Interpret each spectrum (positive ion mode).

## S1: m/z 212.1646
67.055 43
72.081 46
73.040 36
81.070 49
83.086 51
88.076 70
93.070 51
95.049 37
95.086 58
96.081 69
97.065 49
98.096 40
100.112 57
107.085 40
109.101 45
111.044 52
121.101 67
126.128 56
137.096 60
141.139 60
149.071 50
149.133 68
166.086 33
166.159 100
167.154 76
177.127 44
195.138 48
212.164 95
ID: Ion formula C12H22NO2+; adduct and structure open. (p = 0.97). Elutes at 3.4 min.
Assigned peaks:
  212.164: precursor
  195.138: C12H19O2+ (NH3 lost)
  177.127: C12H17O+ (H2O + NH3 lost)
  166.159: C11H20N+ (CH2O2 lost)
  149.133: C11H17+ (CH5NO2 lost)
  137.096: C9H13O+ (C3H9NO lost)
  126.128: C8H16N+ (C4H6O2 lost)
  121.101: C9H13+ (C3H9NO2 lost)
  111.044: C6H7O2+
  109.101: C8H13+
  107.085: C8H11+
  100.112: C6H14N+
  98.096: C6H12N+
  97.065: C6H9O+
  96.081: C6H10N+
  95.086: C7H11+
  95.049: C6H7O+
  93.070: C7H9+
  88.076: C4H10NO+
  83.086: C6H11+
  81.070: C6H9+
  72.081: C4H10N+
  67.055: C5H7+

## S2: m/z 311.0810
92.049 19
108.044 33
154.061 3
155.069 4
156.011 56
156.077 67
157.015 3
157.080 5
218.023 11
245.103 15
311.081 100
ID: Level 2: Sulfadimethoxine | C12H14N4O4S | [M+H]+ | n1c(NS(=O)(=O)c2ccc(N)cc2)cc(OC)nc1OC The spectrum does not separate it from Sulfadoxine (COc1ncnc(NS(=O)(=O)c2ccc(N)cc2)c1OC). Elutes at 3.2 min.
Assigned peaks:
  311.081: precursor
  245.103: C12H13N4O2+ (H2O2S lost)
  218.023: C6H8N3O4S+ (C6H7N lost)
  156.077: C6H10N3O2+
  156.011: C6H6NO2S+
  154.061: C6H8N3O2+
  108.044: C6H6NO+
  92.049: C6H6N+

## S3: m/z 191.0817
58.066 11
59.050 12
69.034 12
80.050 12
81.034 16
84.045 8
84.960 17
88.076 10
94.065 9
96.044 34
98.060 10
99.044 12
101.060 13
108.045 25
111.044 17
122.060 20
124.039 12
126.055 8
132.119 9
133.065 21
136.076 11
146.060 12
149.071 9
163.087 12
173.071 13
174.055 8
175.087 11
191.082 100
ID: Ion formula C10H11N2O2+; adduct and structure open. (p = 0.98). Elutes at 1.9 min.
Assigned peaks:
  191.082: precursor
  174.055: C10H8NO2+ (NH3 lost)
  173.071: C10H9N2O+ (H2O lost)
  163.087: C9H11N2O+ (CO lost)
  149.071: C8H9N2O+ (C2H2O lost)
  146.060: C9H8NO+ (CH3NO lost)
  136.076: C8H10NO+ (C2HNO lost)
  133.065: C9H9O+ (CH2N2O lost)
  126.055: C6H8NO2+ (C4H3N lost)
  124.039: C6H6NO2+ (C4H5N lost)
  122.060: C7H8NO+ (C3H3NO lost)
  111.044: C6H7O2+ (C4H4N2 lost)
  108.045: C6H6NO+ (C4H5NO lost)
  99.044: C5H7O2+ (C5H4N2 lost)
  98.060: C5H8NO+ (C5H3NO lost)
  96.044: C5H6NO+ (C5H5NO lost)
  94.065: C6H8N+ (C4H3NO2 lost)
  84.045: C4H6NO+
  81.034: C5H5O+
  80.050: C5H6N+
  69.034: C4H5O+
  59.050: C3H7O+

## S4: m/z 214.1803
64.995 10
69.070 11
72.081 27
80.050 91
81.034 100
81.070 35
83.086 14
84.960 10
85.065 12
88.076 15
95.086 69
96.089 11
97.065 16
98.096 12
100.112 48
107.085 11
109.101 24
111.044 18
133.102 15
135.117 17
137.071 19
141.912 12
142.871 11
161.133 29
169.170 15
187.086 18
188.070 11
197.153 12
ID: Ion formula C12H24NO2+; adduct and structure open. (p = 1.00). Elutes at 3.6 min.
Assigned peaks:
  197.153: C12H21O2+ (NH3 lost)
  161.133: C12H17+ (2 H2O + NH3 lost)
  135.117: C10H15+ (C2H9NO2 lost)
  133.102: C10H13+ (C2H11NO2 lost)
  111.044: C6H7O2+
  109.101: C8H13+
  107.085: C8H11+
  97.065: C6H9O+
  95.086: C7H11+
  85.065: C5H9O+
  83.086: C6H11+
  81.070: C6H9+
  81.034: C5H5O+
  69.070: C5H9+

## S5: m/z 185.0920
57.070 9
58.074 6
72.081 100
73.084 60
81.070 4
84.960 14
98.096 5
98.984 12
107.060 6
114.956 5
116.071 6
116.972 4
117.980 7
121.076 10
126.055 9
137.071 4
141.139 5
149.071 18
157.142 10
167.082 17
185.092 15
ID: Ion formula C8H13N2O3+; adduct and structure open. (p = 1.00). Elutes at 2.8 min.
Structure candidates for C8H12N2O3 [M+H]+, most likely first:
  0.14 4-pyrazin-2-ylbutane-1,2,3-triol, OCC(O)C(O)Cc1cnccn1
  0.86 none of these
Assigned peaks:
  185.092: precursor
  167.082: C8H11N2O2+ (H2O lost)
  149.071: C8H9N2O+ (2 H2O lost)
  137.071: C7H9N2O+ (CH4O2 lost)
  126.055: C6H8NO2+ (C2H5NO lost)
  121.076: C7H9N2+ (CH2O2 + H2O lost)
  116.071: C5H10NO2+ (C3H3NO lost)
  107.060: C6H7N2+ (C2H6O3 lost)
  98.096: C6H12N+ (C2HNO3 lost)
  81.070: C6H9+
  72.081: C4H10N+
  57.070: C4H9+

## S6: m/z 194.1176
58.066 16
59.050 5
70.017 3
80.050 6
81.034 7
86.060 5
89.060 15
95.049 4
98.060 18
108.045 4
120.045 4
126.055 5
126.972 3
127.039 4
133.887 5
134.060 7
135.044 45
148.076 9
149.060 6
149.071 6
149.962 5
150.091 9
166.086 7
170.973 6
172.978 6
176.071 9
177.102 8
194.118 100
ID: Ion formula C11H16NO2+; adduct and structure open. (p = 0.99). Elutes at 1.5 min.
Structure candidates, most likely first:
  0.22 (3-carboxyphenyl)methyl-trimethylazanium, C[N+](C)(C)Cc1cccc(C(=O)O)c1 as [M]+
  0.15 (4-carboxyphenyl)methyl-trimethylazanium, C[N+](C)(C)Cc1ccc(C(=O)O)cc1 as [M]+
  0.08 1,3-Benzodioxolylbutanamine, CCC(N)Cc1ccc2c(c1)OCO2 as [M+H]+
  0.03 C[N+](C)(C)Cc1ccc2c(c1)OCO2 as [M]+ (in silico)
  0.52 none of these
Assigned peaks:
  194.118: precursor
  166.086: C9H12NO2+ (C2H4 lost)
  150.091: C9H12NO+ (C2H4O lost)
  149.060: C9H9O2+ (C2H7N lost)
  148.076: C9H10NO+ (C2H6O lost)
  135.044: C8H7O2+ (C3H9N lost)
  134.060: C8H8NO+ (C3H8O lost)
  126.055: C6H8NO2+ (C5H8 lost)
  120.045: C7H6NO+ (C4H10O lost)
  108.045: C6H6NO+ (C5H10O lost)
  98.060: C5H8NO+ (C6H8O lost)
  95.049: C6H7O+ (C5H9NO lost)
  86.060: C4H8NO+
  81.034: C5H5O+
  80.050: C5H6N+
  59.050: C3H7O+
  58.066: C3H8N+

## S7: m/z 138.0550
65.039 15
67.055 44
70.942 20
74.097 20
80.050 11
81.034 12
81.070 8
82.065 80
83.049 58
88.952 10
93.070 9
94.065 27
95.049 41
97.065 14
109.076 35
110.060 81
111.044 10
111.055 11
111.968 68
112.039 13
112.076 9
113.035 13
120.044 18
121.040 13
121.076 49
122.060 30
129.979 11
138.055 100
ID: Ion formula C7H8NO2+; adduct and structure open. (p = 0.99). Elutes at 1.9 min.
Assigned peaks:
  138.055: precursor
  120.044: C7H6NO+ (H2O lost)
  112.039: C5H6NO2+ (C2H2 lost)
  111.044: C6H7O2+ (HCN lost)
  110.060: C6H8NO+ (CO lost)
  95.049: C6H7O+ (HNCO lost)
  94.065: C6H8N+ (CO2 lost)
  83.049: C5H7O+ (C2HNO lost)
  82.065: C5H8N+ (C2O2 lost)
  81.034: C5H5O+ (C2H3NO lost)
  80.050: C5H6N+ (C2H2O2 lost)
  67.055: C5H7+ (C2HNO2 lost)
  65.039: C5H5+ (C2H3NO2 lost)

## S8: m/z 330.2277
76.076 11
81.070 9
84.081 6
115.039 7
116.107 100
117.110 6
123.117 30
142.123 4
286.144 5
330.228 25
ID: Likely formula C17H31NO5 ([M+H]+, ion C17H32NO5+). (p = 0.96). Elutes at 1.4 min.
Structure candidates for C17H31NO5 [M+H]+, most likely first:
  0.09 COCCN1C(C)(C)CC(OC(=O)CCCC(=O)O)CC1(C)C (in silico)
  0.06 COCCN1C(C)(C)CC(OC(=O)CCC(=O)OC)CC1(C)C (in silico)
  0.85 none of these
Assigned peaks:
  330.228: precursor
  142.123: C8H16NO+
  123.117: C9H15+
  116.107: C6H14NO+
  115.039: C5H7O3+
  84.081: C5H10N+
  81.070: C6H9+
  76.076: C3H10NO+

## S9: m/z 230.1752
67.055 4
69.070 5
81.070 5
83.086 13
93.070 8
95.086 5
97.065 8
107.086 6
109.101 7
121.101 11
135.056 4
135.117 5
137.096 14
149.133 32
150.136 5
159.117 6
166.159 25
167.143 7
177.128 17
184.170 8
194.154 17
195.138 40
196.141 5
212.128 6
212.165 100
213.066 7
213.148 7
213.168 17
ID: Likely formula C12H23NO3 ([M+H]+, ion C12H24NO3+). Likely class: Fatty Acyls. (p = 0.95). Elutes at 3.4 min.
Structure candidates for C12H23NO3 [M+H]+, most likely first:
  0.21 12-amino-12-oxododecanoic acid, NC(=O)CCCCCCCCCCC(=O)O (in silico)
  0.79 none of these
Assigned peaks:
  213.148: C12H21O3+ (NH3 lost)
  212.165: C12H22NO2+ (H2O lost)
  195.138: C12H19O2+ (H2O + NH3 lost)
  194.154: C12H20NO+ (2 H2O lost)
  184.170: C11H22NO+ (CH2O2 lost)
  177.128: C12H17O+ (2 H2O + NH3 lost)
  167.143: C11H19O+ (CH5NO2 lost)
  166.159: C11H20N+ (CH2O2 + H2O lost)
  159.117: C12H15+ (H9NO3 lost)
  149.133: C11H17+ (CH7NO3 lost)
  137.096: C9H13O+ (C3H11NO2 lost)
  135.117: C10H15+ (C2H9NO3 lost)
  121.101: C9H13+
  109.101: C8H13+
  107.086: C8H11+
  97.065: C6H9O+
  95.086: C7H11+
  93.070: C7H9+
  83.086: C6H11+
  81.070: C6H9+
  69.070: C5H9+
  67.055: C5H7+

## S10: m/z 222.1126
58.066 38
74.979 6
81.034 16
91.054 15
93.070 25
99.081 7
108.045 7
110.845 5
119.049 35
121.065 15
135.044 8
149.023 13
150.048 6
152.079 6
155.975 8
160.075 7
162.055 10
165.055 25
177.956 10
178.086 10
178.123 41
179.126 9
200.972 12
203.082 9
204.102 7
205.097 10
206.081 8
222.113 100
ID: Ion formula C12H16NO3+; adduct and structure open. (p = 0.99). Elutes at 2.5 min.
Assigned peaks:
  222.113: precursor
  206.081: C11H12NO3+ (CH4 lost)
  204.102: C12H14NO2+ (H2O lost)
  178.123: C11H16NO+ (CO2 lost)
  178.086: C10H12NO2+ (C2H4O lost)
  165.055: C9H9O3+ (C3H7N lost)
  162.055: C9H8NO2+ (C3H8O lost)
  160.075: C10H10NO+ (C2H6O2 lost)
  149.023: C8H5O3+ (C4H11N lost)
  135.044: C8H7O2+ (C4H9NO lost)
  121.065: C8H9O+
  119.049: C8H7O+
  108.045: C6H6NO+
  99.081: C6H11O+
  93.070: C7H9+
  91.054: C7H7+
  81.034: C5H5O+
  58.066: C3H8N+

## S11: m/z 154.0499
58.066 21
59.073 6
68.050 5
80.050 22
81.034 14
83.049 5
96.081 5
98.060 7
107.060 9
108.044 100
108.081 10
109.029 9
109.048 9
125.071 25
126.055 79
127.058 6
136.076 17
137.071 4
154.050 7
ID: Likely formula C7H7NO3 ([M+H]+, ion C7H8NO3+). (p = 0.81). Elutes at 1.8 min.
Assigned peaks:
  154.050: precursor
  126.055: C6H8NO2+ (CO lost)
  109.029: C6H5O2+ (CH3NO lost)
  108.044: C6H6NO+ (CH2O2 lost)
  98.060: C5H8NO+ (C2O2 lost)
  83.049: C5H7O+ (C2HNO2 lost)
  81.034: C5H5O+ (C2H3NO2 lost)
  80.050: C5H6N+ (C2H2O3 lost)
  68.050: C4H6N+ (C3H2O3 lost)

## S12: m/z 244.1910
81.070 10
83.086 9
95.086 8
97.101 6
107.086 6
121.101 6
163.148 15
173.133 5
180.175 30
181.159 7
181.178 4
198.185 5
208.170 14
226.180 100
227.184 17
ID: Likely formula C13H25NO3 ([M+H]+, ion C13H26NO3+). (p = 0.98). Elutes at 3.6 min.
Structure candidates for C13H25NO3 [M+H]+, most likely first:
  0.21 13-amino-13-oxotridecanoic acid, NC(=O)CCCCCCCCCCCC(=O)O (in silico)
  0.79 none of these
Assigned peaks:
  226.180: C13H24NO2+ (H2O lost)
  208.170: C13H22NO+ (2 H2O lost)
  198.185: C12H24NO+ (CH2O2 lost)
  181.159: C12H21O+ (CH5NO2 lost)
  180.175: C12H22N+ (CH2O2 + H2O lost)
  173.133: C13H17+ (H9NO3 lost)
  163.148: C12H19+ (CH7NO3 lost)
  121.101: C9H13+
  107.086: C8H11+
  97.101: C7H13+
  95.086: C7H11+
  83.086: C6H11+
  81.070: C6H9+

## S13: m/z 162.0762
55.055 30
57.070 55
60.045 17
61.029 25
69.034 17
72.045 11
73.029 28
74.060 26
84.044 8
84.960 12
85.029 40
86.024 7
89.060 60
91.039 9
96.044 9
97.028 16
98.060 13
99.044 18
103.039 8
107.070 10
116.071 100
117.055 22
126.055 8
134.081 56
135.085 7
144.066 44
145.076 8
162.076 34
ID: Ion formula C6H12NO4+; adduct and structure open. (p = 1.00). Elutes at 2.2 min.
Assigned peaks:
  162.076: precursor
  144.066: C6H10NO3+ (H2O lost)
  134.081: C5H12NO3+ (CO lost)
  126.055: C6H8NO2+ (2 H2O lost)
  117.055: C5H9O3+ (CH3NO lost)
  116.071: C5H10NO2+ (CH2O2 lost)
  107.070: C4H11O3+ (C2HNO lost)
  103.039: C4H7O3+ (C2H5NO lost)
  99.044: C5H7O2+ (CH5NO2 lost)
  98.060: C5H8NO+ (CH2O2 + H2O lost)
  97.028: C5H5O2+ (CH7NO2 lost)
  96.044: C5H6NO+ (CH6O3 lost)
  91.039: C3H7O3+ (C3H5NO lost)
  89.060: C4H9O2+ (C2H3NO2 lost)
  86.024: C3H4NO2+ (C3H8O2 lost)
  85.029: C4H5O2+ (C2H7NO2 lost)
  84.044: C4H6NO+ (C2H6O3 lost)
  74.060: C3H8NO+ (C3H4O3 lost)
  73.029: C3H5O2+ (C3H7NO2 lost)
  72.045: C3H6NO+ (C3H6O3 lost)
  69.034: C4H5O+ (C2H7NO3 lost)
  61.029: C2H5O2+
  60.045: C2H6NO+
  57.070: C4H9+
  55.055: C4H7+

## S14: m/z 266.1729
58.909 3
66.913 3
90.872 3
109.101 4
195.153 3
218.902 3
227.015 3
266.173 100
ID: Unknown. Elutes at 3.7 min.

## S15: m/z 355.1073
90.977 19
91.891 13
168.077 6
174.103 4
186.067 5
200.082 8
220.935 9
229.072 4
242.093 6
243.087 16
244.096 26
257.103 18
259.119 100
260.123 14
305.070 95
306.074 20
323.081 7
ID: Likely formula C14H18N4O5S ([M+H]+, ion C14H19N4O5S+). (p = 0.96). Elutes at 3.5 min.
Assigned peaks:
  323.081: C13H15N4O4S+ (CH4O lost)
  305.070: C13H13N4O3S+ (CH6O2 lost)
  259.119: C13H15N4O2+ (CH4O3S lost)
  257.103: C13H13N4O2+ (CH6O3S lost)
  244.096: C12H12N4O2+•
  243.087: C12H11N4O2+
  242.093: C13H12N3O2+
  229.072: C11H9N4O2+
  200.082: C11H10N3O+
  186.067: C10H8N3O+
  174.103: C10H12N3+
  168.077: C7H10N3O2+

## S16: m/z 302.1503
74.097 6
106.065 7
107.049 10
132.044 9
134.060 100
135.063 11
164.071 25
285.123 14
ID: Likely formula C16H16N2O3 ([M+NH4]+, ion C16H20N3O3+). (p = 0.87). Elutes at 3.7 min.
Structure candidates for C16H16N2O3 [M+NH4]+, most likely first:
  0.19 COC(=O)Nc1ccc(Cc2ccc(NC=O)cc2)cc1 (in silico)
  0.81 none of these
Assigned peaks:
  285.123: C16H17N2O3+ (NH3 lost)
  164.071: C9H10NO2+
  134.060: C8H8NO+
  132.044: C8H6NO+
  107.049: C7H7O+
  106.065: C7H8N+
  74.097: C4H12N+

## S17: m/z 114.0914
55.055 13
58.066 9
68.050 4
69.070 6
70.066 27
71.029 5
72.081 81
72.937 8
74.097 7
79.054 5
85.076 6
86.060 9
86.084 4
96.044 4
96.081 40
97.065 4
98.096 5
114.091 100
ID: Ion formula C6H12NO+; adduct and structure open. (p = 1.00). Elutes at 3.0 min.
Assigned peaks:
  114.091: precursor
  97.065: C6H9O+ (NH3 lost)
  96.081: C6H10N+ (H2O lost)
  86.060: C4H8NO+ (C2H4 lost)
  79.054: C6H7+ (H2O + NH3 lost)
  72.081: C4H10N+ (C2H2O lost)
  70.066: C4H8N+ (C2H4O lost)
  69.070: C5H9+ (CH3NO lost)
  68.050: C4H6N+ (C2H6O lost)
  58.066: C3H8N+ (C3H4O lost)
  55.055: C4H7+ (C2H5NO lost)

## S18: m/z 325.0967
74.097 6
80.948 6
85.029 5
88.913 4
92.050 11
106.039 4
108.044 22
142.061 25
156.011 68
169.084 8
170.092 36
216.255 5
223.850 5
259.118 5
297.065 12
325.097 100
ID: Likely formula C13H16N4O4S ([M+H]+, ion C13H17N4O4S+). (p = 0.98). Elutes at 3.6 min.
Structure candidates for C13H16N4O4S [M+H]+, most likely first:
  0.09 CCOc1nc(NS(=O)(=O)c2ccc(N)cc2)cc(OC)n1 (in silico)
  0.05 CCOc1cc(NS(=O)(=O)c2ccc(N)cc2)nc(OC)n1 (in silico)
  0.03 CCOc1cc(OC)nc(NS(=O)(=O)c2ccc(N)cc2)n1 (in silico)
  0.83 none of these
Assigned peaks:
  325.097: precursor
  297.065: C11H13N4O4S+ (C2H4 lost)
  259.118: C13H15N4O2+ (H2O2S lost)
  170.092: C7H12N3O2+
  169.084: C7H11N3O2+•
  156.011: C6H6NO2S+
  142.061: C5H8N3O2+
  108.044: C6H6NO+
  92.050: C6H6N+
  85.029: C4H5O2+
  74.097: C4H12N+

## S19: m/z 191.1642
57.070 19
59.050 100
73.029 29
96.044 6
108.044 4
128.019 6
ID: Likely formula C10H22O3 ([M+H]+, ion C10H23O3+). (p = 0.95). Elutes at 3.4 min.
Structure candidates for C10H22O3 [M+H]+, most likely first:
  0.22 1-(1-butoxypropan-2-yloxy)propan-2-ol, CCCCOCC(C)OCC(C)O
  0.06 2-(2-butoxypropoxy)propan-1-ol, CCCCOC(C)COC(C)CO
  0.04 3-(3-butoxypropoxy)propan-1-ol, CCCCOCCCOCCCO (in silico)
  0.68 none of these
Assigned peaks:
  73.029: C3H5O2+
  59.050: C3H7O+
  57.070: C4H9+

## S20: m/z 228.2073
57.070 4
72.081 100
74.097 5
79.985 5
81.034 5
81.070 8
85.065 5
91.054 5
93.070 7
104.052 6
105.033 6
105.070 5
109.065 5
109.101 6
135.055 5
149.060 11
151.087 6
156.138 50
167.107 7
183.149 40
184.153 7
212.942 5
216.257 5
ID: Ion formula C12H26N3O+; adduct and structure open. (p = 0.92). Elutes at 3.0 min.
Assigned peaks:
  183.149: C10H19N2O+ (C2H7N lost)
  156.138: C9H18NO+ (C3H8N2 lost)
  109.101: C8H13+
  109.065: C7H9O+
  105.070: C8H9+
  105.033: C7H5O+
  93.070: C7H9+
  91.054: C7H7+
  85.065: C5H9O+
  81.070: C6H9+
  81.034: C5H5O+
  74.097: C4H12N+
  72.081: C4H10N+
  57.070: C4H9+

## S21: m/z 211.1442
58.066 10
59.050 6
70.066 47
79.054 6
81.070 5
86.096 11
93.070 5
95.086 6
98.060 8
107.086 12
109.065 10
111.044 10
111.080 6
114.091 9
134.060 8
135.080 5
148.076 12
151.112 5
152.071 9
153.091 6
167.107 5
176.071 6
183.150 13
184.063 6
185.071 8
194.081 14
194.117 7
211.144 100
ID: Ion formula C11H19N2O2+; adduct and structure open. Likely class: Carboxylic acids and derivatives. (p = 1.00). Elutes at 1.4 min.
Assigned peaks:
  211.144: precursor
  194.117: C11H16NO2+ (NH3 lost)
  183.150: C10H19N2O+ (CO lost)
  167.107: C10H15O2+ (CH4N2 lost)
  153.091: C9H13O2+ (C2H6N2 lost)
  152.071: C8H10NO2+ (C3H9N lost)
  151.112: C10H15O+ (CH4N2O lost)
  148.076: C9H10NO+ (C2H9NO lost)
  135.080: C9H11O+ (C2H8N2O lost)
  134.060: C8H8NO+ (C3H11NO lost)
  114.091: C6H12NO+ (C5H7NO lost)
  111.080: C7H11O+
  111.044: C6H7O2+
  109.065: C7H9O+
  107.086: C8H11+
  98.060: C5H8NO+
  95.086: C7H11+
  93.070: C7H9+
  86.096: C5H12N+
  81.070: C6H9+
  79.054: C6H7+
  70.066: C4H8N+
  59.050: C3H7O+
  58.066: C3H8N+

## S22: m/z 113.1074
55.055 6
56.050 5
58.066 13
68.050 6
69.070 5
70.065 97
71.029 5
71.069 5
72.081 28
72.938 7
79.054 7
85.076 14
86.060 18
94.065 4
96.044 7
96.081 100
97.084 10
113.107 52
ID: Ion formula C6H13N2+; adduct and structure open. (p = 1.00). Elutes at 3.6 min.
Assigned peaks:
  113.107: precursor
  96.081: C6H10N+ (NH3 lost)
  85.076: C4H9N2+ (C2H4 lost)
  72.081: C4H10N+ (C2H3N lost)
  70.065: C4H8N+ (C2H5N lost)
  69.070: C5H9+ (CH4N2 lost)
  68.050: C4H6N+ (C2H7N lost)
  58.066: C3H8N+ (C3H5N lost)
  56.050: C3H6N+ (C3H7N lost)
  55.055: C4H7+ (C2H6N2 lost)

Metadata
Sample origin: Homo sapiens
Acquired on: Q Exactive
Sample metadata: material: human milk
Keywords: Human milk, Breastmilk
